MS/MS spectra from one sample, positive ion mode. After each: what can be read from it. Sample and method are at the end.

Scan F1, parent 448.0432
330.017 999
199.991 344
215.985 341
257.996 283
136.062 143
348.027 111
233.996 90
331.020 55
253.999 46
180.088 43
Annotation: Not annotated. RT 0.4 min.

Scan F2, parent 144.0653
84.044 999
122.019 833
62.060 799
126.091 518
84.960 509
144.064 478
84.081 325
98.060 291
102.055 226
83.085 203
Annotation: The ion is C6H10NO3+. (p = 0.98). RT 0.5 min.
Peak assignments: 144.064 = C6H10NO3+ (precursor); 102.055 = C4H8NO2+ (C2H2O lost); 98.060 = C5H8NO+ (CH2O2 lost); 84.044 = C4H6NO+ (C2H4O2 lost); 62.060 = C2H8NO+ (C4H2O2 lost)

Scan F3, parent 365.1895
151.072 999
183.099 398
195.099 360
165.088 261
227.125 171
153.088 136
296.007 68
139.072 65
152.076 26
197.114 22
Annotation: No confident match or formula. RT 0.6 min.

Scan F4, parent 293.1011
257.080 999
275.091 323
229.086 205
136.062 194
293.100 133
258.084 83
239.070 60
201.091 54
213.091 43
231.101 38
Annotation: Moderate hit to Altenuene, COc1cc(O)c2c(c1)C1=CC(O)C(O)CC1(C)OC2=O; C15H16O6 as [M+H]+. The formula is firmer than the structure. RT 0.7 min.
Peak assignments: 293.100 = C15H17O6+ (precursor); 275.091 = C15H15O5+ (H2O lost); 257.080 = C15H13O4+ (2 H2O lost); 239.070 = C15H11O3+ (3 H2O lost); 231.101 = C14H15O3+ (CH2O3 lost); 229.086 = C14H13O3+ (CH2O2 + H2O lost); 213.091 = C14H13O2+ (CH4O4 lost); 201.091 = C13H13O2+ (C2H4O4 lost)

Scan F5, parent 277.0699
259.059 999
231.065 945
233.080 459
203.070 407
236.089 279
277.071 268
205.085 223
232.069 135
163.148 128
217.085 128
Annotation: Ion C14H13O6+, likely [M+H]+ of C14H12O6; structure open. (p = 0.94). RT 0.7 min.
Peak assignments: 277.071 = C14H13O6+ (precursor); 259.059 = C14H11O5+ (H2O lost); 233.080 = C13H13O4+ (CO2 lost); 231.065 = C13H11O4+ (CH2O2 lost); 205.085 = C12H13O3+ (C2O3 lost); 203.070 = C12H11O3+ (C2H2O3 lost)

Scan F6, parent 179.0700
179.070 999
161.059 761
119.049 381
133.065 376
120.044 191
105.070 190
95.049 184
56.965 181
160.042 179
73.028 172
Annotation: Ion C10H11O3+, likely [M+H]+ of C10H10O3; structure open. (p = 0.90). RT 0.8 min.
Peak assignments: 179.070 = C10H11O3+ (precursor); 161.059 = C10H9O2+ (H2O lost); 133.065 = C9H9O+ (CH2O2 lost); 119.049 = C8H7O+ (C2H4O2 lost); 105.070 = C8H9+ (C2H2O3 lost); 95.049 = C6H7O+ (C4H4O2 lost); 73.028 = C3H5O2+

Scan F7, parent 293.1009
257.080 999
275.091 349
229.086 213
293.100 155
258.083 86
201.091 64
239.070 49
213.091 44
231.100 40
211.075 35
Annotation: [M+H]+ of Altenuene (C15H16O6); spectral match. O(C)c1cc(O)c2c(c1)C1=CC(O)C(O)CC1(C)OC2=O No standard was run, so an isomer is possible. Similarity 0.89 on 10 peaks. RT 0.9 min.
Peak assignments: 293.100 = C15H17O6+ (precursor); 275.091 = C15H15O5+ (H2O lost); 257.080 = C15H13O4+ (2 H2O lost); 239.070 = C15H11O3+ (3 H2O lost); 231.100 = C14H15O3+ (CH2O3 lost); 229.086 = C14H13O3+ (CH2O2 + H2O lost); 213.091 = C14H13O2+ (CH4O4 lost)

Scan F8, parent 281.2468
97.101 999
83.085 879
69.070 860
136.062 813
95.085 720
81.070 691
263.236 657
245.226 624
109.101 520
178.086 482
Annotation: The ion is C18H33O2+. Class: Fatty Acyls. (p = 1.00). RT 0.9 min.
Peak assignments: 263.236 = C18H31O+ (H2O lost); 245.226 = C18H29+ (2 H2O lost); 109.101 = C8H13+; 97.101 = C7H13+; 95.085 = C7H11+; 83.085 = C6H11+; 81.070 = C6H9+; 69.070 = C5H9+

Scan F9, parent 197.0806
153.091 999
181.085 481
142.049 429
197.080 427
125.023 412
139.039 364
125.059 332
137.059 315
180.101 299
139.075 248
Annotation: The ion is C10H13O4+. (p = 0.99). RT 1.0 min.
Peak assignments: 197.080 = C10H13O4+ (precursor); 153.091 = C9H13O2+ (CO2 lost); 139.075 = C8H11O2+ (C2H2O2 lost); 139.039 = C7H7O3+ (C3H6O lost); 137.059 = C8H9O2+ (C2H4O2 lost); 125.059 = C7H9O2+ (C3H4O2 lost); 125.023 = C6H5O3+ (C4H8O lost)

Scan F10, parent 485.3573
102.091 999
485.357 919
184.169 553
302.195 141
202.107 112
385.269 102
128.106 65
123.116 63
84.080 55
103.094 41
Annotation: Ion C26H49N2O6+, likely [M+H]+ of C26H48N2O6; structure open. (p = 0.98). RT 1.0 min.
Peak assignments: 485.357 = C26H49N2O6+ (precursor); 385.269 = C20H37N2O5+; 302.195 = C15H28NO5+; 202.107 = C9H16NO4+; 184.169 = C11H22NO+; 128.106 = C7H14NO+; 123.116 = C9H15+; 102.091 = C5H12NO+; 84.080 = C5H10N+
Chance of each structure for C26H48N2O6 [M+H]+: CC1(C)CC(OC(=O)CCC(=O)OC2CC(C)(C)N(CCO)C(C)(C)C2)CC(C)(C)N1CCO: 0.49; CCON1C(C)(C)CC(OC(=O)CCC(=O)OC2CC(C)(C)N(OCC)C(C)(C)C2)CC1(C)C: 0.05; none of these: 0.46

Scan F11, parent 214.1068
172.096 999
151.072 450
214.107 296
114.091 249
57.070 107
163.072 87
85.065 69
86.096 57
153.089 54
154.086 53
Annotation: The ion is C10H16NO4+. (p = 1.00). RT 1.0 min.
Peak assignments: 214.107 = C10H16NO4+ (precursor); 172.096 = C8H14NO3+ (C2H2O lost); 154.086 = C8H12NO2+ (C2H4O2 lost); 114.091 = C6H12NO+; 86.096 = C5H12N+; 85.065 = C5H9O+; 57.070 = C4H9+

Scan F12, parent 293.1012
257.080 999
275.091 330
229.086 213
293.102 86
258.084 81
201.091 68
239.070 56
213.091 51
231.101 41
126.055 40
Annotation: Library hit: Altenuene; C15H16O6; [M+H]+; COc1cc(O)c2c(c1)C1=CC(O)C(O)CC1(C)OC2=O. RT 1.1 min.
Peak assignments: 293.102 = C15H17O6+ (precursor); 275.091 = C15H15O5+ (H2O lost); 257.080 = C15H13O4+ (2 H2O lost); 239.070 = C15H11O3+ (3 H2O lost); 231.101 = C14H15O3+ (CH2O3 lost); 229.086 = C14H13O3+ (CH2O2 + H2O lost); 213.091 = C14H13O2+ (CH4O4 lost); 201.091 = C13H13O2+ (C2H4O4 lost)

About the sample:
Sample origin: Alternaria
MS platform: Q Exactive
Time: 3 weeks
Material: fungal culture extract
Extract: ethyl acetate
Method: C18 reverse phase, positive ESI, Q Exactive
Data set: Chemical and Genetic Fungal Diversity
